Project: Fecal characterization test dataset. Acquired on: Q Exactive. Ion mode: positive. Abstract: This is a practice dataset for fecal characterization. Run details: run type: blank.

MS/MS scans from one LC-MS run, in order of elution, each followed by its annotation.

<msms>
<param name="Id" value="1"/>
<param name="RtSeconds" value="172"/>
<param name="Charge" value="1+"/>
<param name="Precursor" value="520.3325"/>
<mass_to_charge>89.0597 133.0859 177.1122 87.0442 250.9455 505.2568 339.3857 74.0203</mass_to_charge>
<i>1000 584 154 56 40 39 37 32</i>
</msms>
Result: undecaethylene glycol, OCCOCCOCCOCCOCCOCCOCCOCCOCCOCCOCCO; C22H46O12, [M+NH4]+. No standard was run. Likely class: Organooxygen compounds. Confidence 0.95.
Peak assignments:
  177.1122: C8H17O4+
  133.0859: C6H13O3+
  89.0597: C4H9O2+
  87.0442: C4H7O2+
Ranked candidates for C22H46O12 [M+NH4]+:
  undecaethylene glycol, OCCOCCOCCOCCOCCOCCOCCOCCOCCOCCOCCO, p=95%
  something else, p=5%

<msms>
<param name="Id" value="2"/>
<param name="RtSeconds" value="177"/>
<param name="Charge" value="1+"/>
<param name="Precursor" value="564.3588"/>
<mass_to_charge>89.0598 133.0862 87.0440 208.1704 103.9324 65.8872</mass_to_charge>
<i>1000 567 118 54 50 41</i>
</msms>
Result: dodecaethylene glycol, OCCOCCOCCOCCOCCOCCOCCOCCOCCOCCOCCOCCO; C24H50O13, [M+NH4]+. No standard was run. Likely class: Organooxygen compounds. Confidence 0.95.
Peak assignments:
  208.1704: C13H22NO+
  133.0862: C6H13O3+
  89.0598: C4H9O2+
  87.0440: C4H7O2+
Ranked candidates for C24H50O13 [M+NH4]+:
  dodecaethylene glycol, OCCOCCOCCOCCOCCOCCOCCOCCOCCOCCOCCOCCO, p=95%
  something else, p=5%

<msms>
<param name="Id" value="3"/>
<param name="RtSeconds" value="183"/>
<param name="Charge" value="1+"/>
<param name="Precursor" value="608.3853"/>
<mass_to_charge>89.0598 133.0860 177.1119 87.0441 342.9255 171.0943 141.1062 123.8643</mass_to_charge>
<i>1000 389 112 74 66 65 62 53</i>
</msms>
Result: HO-PEG13-OH, OCCOCCOCCOCCOCCOCCOCCOCCOCCOCCOCCOCCOCCO; C26H54O14, [M+NH4]+. No standard was run. Likely class: Organooxygen compounds. Confidence 0.96.
Peak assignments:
  177.1119: C8H17O4+
  133.0860: C6H13O3+
  89.0598: C4H9O2+
  87.0441: C4H7O2+
Ranked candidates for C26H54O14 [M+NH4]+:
  HO-PEG13-OH, OCCOCCOCCOCCOCCOCCOCCOCCOCCOCCOCCOCCOCCO, p=96%
  something else, p=4%

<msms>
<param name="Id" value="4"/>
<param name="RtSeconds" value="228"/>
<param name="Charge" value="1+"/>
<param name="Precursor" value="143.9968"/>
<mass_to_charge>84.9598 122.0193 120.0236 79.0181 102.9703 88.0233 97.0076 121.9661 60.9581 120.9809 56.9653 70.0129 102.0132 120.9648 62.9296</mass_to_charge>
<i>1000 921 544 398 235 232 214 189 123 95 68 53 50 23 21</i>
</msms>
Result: No confident match or formula.

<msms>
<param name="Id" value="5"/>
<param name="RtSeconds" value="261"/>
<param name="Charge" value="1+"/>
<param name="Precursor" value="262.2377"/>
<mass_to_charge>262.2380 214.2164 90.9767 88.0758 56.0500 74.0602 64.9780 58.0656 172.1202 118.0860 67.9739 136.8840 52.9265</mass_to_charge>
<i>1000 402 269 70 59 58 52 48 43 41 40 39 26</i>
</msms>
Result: Ion formula C14H32NO3+; adduct and structure open. Likely class: Organonitrogen compounds. Confidence 0.94.
Peak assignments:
  262.2380: C14H32NO3+ (precursor)
  214.2164: C13H28NO+ (loss of CH4O2)
  118.0860: C5H12NO2+
  88.0758: C4H10NO+
  74.0602: C3H8NO+
  58.0656: C3H8N+
  56.0500: C3H6N+
Ranked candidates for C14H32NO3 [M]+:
  CCCCCCCCCC[N+](O)(CCO)CCO (in silico), p=15%
  something else, p=85%

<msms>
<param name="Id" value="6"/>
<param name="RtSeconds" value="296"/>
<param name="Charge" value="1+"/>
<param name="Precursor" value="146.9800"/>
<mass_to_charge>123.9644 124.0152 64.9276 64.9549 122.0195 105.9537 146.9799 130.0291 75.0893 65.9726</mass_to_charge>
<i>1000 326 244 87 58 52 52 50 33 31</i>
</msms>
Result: No confident match or formula.

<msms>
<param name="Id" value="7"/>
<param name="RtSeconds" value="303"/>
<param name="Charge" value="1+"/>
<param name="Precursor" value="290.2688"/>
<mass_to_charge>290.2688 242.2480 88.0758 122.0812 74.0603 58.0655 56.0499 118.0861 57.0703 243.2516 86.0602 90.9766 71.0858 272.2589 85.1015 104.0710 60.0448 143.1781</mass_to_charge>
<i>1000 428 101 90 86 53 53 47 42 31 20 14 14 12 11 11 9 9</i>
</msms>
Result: Ion formula C16H36NO3+; adduct and structure open. Likely class: Organonitrogen compounds. Confidence 0.99.
Peak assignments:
  290.2688: C16H36NO3+ (precursor)
  242.2480: C15H32NO+ (loss of CH4O2)
  122.0812: C4H12NO3+
  118.0861: C5H12NO2+
  88.0758: C4H10NO+
  86.0602: C4H8NO+
  74.0603: C3H8NO+
  58.0655: C3H8N+
  57.0703: C4H9+
  56.0499: C3H6N+

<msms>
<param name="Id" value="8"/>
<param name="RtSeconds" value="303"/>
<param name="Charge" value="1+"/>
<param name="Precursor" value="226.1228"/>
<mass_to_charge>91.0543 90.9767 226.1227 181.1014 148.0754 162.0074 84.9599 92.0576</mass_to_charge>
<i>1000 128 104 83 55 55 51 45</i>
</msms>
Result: Ion formula C15H16NO+; adduct and structure open. Confidence 1.00.
Peak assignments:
  226.1227: C15H16NO+ (precursor)
  181.1014: C14H13+ (loss of CH3NO)
  148.0754: C9H10NO+ (loss of C6H6)
  91.0543: C7H7+

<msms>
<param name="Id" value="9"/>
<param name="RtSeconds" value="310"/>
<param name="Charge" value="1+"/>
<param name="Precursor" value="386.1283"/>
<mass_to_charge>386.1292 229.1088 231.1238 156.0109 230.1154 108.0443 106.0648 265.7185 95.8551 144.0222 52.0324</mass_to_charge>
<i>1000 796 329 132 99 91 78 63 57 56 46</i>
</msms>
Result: Likely formula C18H19N5O3S ([M+H]+, ion C18H20N5O3S+). Likely class: Benzene and substituted derivatives. Confidence 0.97.
Peak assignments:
  386.1292: C18H20N5O3S+ (precursor)
  231.1238: C12H15N4O+
  230.1154: C12H14N4O+•
  229.1088: C12H13N4O+
  156.0109: C6H6NO2S+
  144.0222: C4H6N3OS+
  108.0443: C6H6NO+
  106.0648: C7H8N+
Ranked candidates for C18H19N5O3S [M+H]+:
  Nc1ccc(S(=O)(=O)Nc2nc3ccccc3nc2N2CCOCC2)cc1, p=11%
  something else, p=89%

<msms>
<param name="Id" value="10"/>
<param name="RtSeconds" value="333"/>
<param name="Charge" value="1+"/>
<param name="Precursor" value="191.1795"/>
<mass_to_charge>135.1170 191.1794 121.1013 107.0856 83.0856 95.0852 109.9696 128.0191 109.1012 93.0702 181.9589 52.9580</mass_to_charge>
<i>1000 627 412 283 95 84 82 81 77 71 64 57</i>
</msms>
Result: Ion formula C14H23+; adduct and structure open. Confidence 1.00.
Peak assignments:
  191.1794: C14H23+ (precursor)
  135.1170: C10H15+ (loss of C4H8)
  121.1013: C9H13+ (loss of C5H10)
  109.1012: C8H13+ (loss of C6H10)
  107.0856: C8H11+ (loss of C6H12)
  95.0852: C7H11+ (loss of C7H12)
  93.0702: C7H9+ (loss of C7H14)
  83.0856: C6H11+

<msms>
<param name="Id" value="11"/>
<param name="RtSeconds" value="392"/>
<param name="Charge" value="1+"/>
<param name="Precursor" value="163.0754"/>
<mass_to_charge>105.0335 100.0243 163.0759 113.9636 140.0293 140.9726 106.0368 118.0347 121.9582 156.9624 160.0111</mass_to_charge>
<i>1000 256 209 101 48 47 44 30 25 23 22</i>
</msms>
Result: Ion formula C10H11O2+; adduct and structure open. Confidence 0.98.
Peak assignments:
  163.0759: C10H11O2+ (precursor)
  105.0335: C7H5O+ (loss of C3H6O)
Ranked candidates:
  Benzoylacetone, CC(=O)CC(=O)c1ccccc1 as [M+H]+, p=30%
  Allyl benzoate, C=CCOC(=O)c1ccccc1 as [M+H]+, p=7%
  3-hydroxypropyl benzoate, O=C(OCCCO)c1ccccc1 as [M+H-H2O]+, p=5%
  2-hydroxypropyl benzoate, CC(O)COC(=O)c1ccccc1 as [M+H-H2O]+, p=4%
  something else, p=54%

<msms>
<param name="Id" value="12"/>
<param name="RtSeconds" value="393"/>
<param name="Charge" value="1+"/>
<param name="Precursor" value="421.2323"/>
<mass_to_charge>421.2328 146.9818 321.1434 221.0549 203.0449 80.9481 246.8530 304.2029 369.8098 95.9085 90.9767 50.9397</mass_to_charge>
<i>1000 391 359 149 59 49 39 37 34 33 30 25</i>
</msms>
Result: Likely formula C18H39O7P ([M+Na]+, ion C18H39NaO7P+). Likely class: Organic phosphoric acids and derivatives. Confidence 0.98.
Peak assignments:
  421.2328: C18H39NaO7P+ (precursor)
  321.1434: C12H27NaO6P+
  221.0549: C6H15NaO5P+
  203.0449: C6H13NaO4P+
  146.9818: C2H5NaO4P+
Ranked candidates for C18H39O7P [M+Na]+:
  Tri(butoxyethyl)phosphate, CCCCOCCOP(=O)(OCCOCCCC)OCCOCCCC, p=17%
  something else, p=83%

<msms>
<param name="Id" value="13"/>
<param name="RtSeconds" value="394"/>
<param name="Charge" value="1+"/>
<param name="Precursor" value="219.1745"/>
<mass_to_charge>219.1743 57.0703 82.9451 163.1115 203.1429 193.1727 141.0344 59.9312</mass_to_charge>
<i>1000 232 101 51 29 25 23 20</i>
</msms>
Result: Likely formula C15H22O ([M+H]+, ion C15H23O+). Confidence 0.94.
Peak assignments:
  219.1743: C15H23O+ (precursor)
  203.1429: C14H19O+ (loss of CH4)
  163.1115: C11H15O+ (loss of C4H8)
  57.0703: C4H9+
Ranked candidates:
  3,5-Di-tert-butylbenzaldehyde, CC(C)(C)c1cc(C=O)cc(C(C)(C)C)c1 as [M+H]+, p=37%
  3,5-Di-tert-butyl-4-hydroxybenzyl alcohol, CC(C)(C)c1cc(CO)cc(C(C)(C)C)c1O as [M+H-H2O]+, p=5%
  something else, p=58%

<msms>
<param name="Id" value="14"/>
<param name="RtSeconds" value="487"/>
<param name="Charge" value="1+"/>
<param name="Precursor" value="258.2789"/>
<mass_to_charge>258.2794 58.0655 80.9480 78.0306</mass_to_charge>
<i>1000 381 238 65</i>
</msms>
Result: Ion formula C16H36NO+; adduct and structure open. Confidence 0.98.
Peak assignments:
  258.2794: C16H36NO+ (precursor)
  58.0655: C3H8N+

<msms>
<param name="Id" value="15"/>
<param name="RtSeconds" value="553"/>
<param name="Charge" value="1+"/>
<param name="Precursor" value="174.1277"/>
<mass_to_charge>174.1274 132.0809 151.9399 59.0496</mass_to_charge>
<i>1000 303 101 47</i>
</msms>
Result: Likely formula C12H15N ([M+H]+, ion C12H16N+). Confidence 0.91.
Peak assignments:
  174.1274: C12H16N+ (precursor)
  132.0809: C9H10N+ (loss of C3H6)

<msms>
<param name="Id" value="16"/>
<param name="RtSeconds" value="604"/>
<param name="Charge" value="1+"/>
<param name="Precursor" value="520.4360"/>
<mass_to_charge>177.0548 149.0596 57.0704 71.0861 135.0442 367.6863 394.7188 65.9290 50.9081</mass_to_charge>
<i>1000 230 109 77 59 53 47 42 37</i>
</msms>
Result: Likely formula C32H54O4 ([M+NH4]+, ion C32H58NO4+). Confidence 0.98.
Peak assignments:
  177.0548: C10H9O3+
  149.0596: C9H9O2+
  135.0442: C8H7O2+
  71.0861: C5H11+
  57.0704: C4H9+

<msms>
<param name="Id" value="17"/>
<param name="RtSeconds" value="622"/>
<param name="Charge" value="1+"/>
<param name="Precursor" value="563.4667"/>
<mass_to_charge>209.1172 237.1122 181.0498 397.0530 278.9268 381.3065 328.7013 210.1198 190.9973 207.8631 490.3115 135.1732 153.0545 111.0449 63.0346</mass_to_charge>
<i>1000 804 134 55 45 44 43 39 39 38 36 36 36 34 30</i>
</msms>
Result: Likely formula C35H62O5 ([M+H]+, ion C35H63O5+). Confidence 0.94.
Peak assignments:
  237.1122: C13H17O4+
  209.1172: C12H17O3+
  181.0498: C9H9O4+

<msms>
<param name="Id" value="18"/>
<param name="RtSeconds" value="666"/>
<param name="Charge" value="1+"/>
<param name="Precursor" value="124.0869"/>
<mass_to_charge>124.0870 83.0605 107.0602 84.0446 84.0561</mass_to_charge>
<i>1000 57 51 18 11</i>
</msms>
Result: Ion formula C6H10N3+; adduct and structure open. Likely class: Diazines. Confidence 1.00.
Peak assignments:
  124.0870: C6H10N3+ (precursor)
  107.0602: C6H7N2+ (loss of NH3)
  84.0561: C3H6N3+ (loss of C3H4)
  83.0605: C4H7N2+ (loss of C2H3N)

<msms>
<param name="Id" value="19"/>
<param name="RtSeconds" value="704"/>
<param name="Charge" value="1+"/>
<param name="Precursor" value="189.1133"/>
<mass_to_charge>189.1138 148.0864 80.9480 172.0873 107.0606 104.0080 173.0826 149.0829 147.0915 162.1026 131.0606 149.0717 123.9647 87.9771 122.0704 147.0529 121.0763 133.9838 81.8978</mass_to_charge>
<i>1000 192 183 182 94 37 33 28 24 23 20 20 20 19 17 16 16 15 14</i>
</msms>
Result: Ion formula C10H13N4+; adduct and structure open. Confidence 1.00.
Peak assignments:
  189.1138: C10H13N4+ (precursor)
  173.0826: C9H9N4+ (loss of CH4)
  172.0873: C10H10N3+ (loss of NH3)
  162.1026: C9H12N3+ (loss of HCN)
  149.0829: C7H9N4+ (loss of C3H4)
  148.0864: C8H10N3+ (loss of C2H3N)
  147.0915: C9H11N2+ (loss of CH2N2)
  131.0606: C8H7N2+ (loss of C2H6N2)
  122.0704: C6H8N3+ (loss of C4H5N)
  121.0763: C7H9N2+ (loss of C3H4N2)
  107.0606: C6H7N2+ (loss of C4H6N2)

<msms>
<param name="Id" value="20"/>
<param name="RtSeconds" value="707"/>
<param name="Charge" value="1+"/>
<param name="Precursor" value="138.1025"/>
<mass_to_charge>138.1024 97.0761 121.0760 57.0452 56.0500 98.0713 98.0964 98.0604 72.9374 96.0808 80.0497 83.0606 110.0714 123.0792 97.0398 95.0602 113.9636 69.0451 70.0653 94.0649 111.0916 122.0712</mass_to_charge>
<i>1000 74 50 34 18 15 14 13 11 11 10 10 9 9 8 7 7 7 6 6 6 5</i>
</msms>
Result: Ion formula C7H12N3+; adduct and structure open. Confidence 1.00.
Peak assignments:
  138.1024: C7H12N3+ (precursor)
  122.0712: C6H8N3+ (loss of CH4)
  121.0760: C7H9N2+ (loss of NH3)
  111.0916: C6H11N2+ (loss of HCN)
  110.0714: C5H8N3+ (loss of C2H4)
  98.0964: C6H12N+ (loss of CN2)
  98.0713: C4H8N3+ (loss of C3H4)
  97.0761: C5H9N2+ (loss of C2H3N)
  96.0808: C6H10N+ (loss of CH2N2)
  95.0602: C5H7N2+ (loss of C2H5N)
  94.0649: C6H8N+ (loss of CH4N2)
  83.0606: C4H7N2+ (loss of C3H5N)
  80.0497: C5H6N+ (loss of C2H6N2)
  70.0653: C4H8N+ (loss of C3H4N2)
  69.0451: C3H5N2+ (loss of C4H7N)
  57.0452: C2H5N2+ (loss of C5H7N)
  56.0500: C3H6N+ (loss of C4H6N2)

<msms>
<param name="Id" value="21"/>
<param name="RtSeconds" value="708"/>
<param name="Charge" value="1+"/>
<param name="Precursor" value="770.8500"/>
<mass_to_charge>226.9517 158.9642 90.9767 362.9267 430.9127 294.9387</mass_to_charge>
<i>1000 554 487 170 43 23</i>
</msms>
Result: Not annotated.

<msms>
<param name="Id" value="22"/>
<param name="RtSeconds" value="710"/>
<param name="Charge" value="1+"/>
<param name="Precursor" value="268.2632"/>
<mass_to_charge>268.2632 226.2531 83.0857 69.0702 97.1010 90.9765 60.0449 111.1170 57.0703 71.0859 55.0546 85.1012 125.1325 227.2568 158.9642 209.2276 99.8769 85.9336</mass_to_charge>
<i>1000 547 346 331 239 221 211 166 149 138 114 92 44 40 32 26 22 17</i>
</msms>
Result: Tentative composition C17H34NO+. Confidence 0.88.
Peak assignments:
  268.2632: C17H34NO+ (precursor)
  226.2531: C15H32N+ (loss of C2H2O)
  125.1325: C9H17+
  111.1170: C8H15+
  97.1010: C7H13+
  85.1012: C6H13+
  83.0857: C6H11+
  71.0859: C5H11+
  69.0702: C5H9+
  60.0449: C2H6NO+
  57.0703: C4H9+
  55.0546: C4H7+

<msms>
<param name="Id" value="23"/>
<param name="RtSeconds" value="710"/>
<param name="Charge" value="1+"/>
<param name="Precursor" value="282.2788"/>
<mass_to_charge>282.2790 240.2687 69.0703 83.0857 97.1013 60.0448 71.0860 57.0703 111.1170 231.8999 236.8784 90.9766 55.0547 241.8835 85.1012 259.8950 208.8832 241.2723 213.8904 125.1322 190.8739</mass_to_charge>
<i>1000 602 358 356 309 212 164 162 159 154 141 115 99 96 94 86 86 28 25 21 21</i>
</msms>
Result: Ion formula C18H36NO+; adduct and structure open. Confidence 1.00.
Peak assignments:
  282.2790: C18H36NO+ (precursor)
  240.2687: C16H34N+ (loss of C2H2O)
  111.1170: C8H15+
  97.1013: C7H13+
  85.1012: C6H13+
  83.0857: C6H11+
  71.0860: C5H11+
  69.0703: C5H9+
  60.0448: C2H6NO+
  57.0703: C4H9+
  55.0547: C4H7+
Ranked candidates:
  CCCCCCC=CCCCCCCCCNC(C)=O as [M+H]+ (in silico), p=9%
  N-[(2S,3R)-3-hydroxyhexadecan-2-yl]acetamide, CCCCCCCCCCCCCC(O)C(C)NC(C)=O as [M+H-H2O]+, p=3%
  something else, p=88%
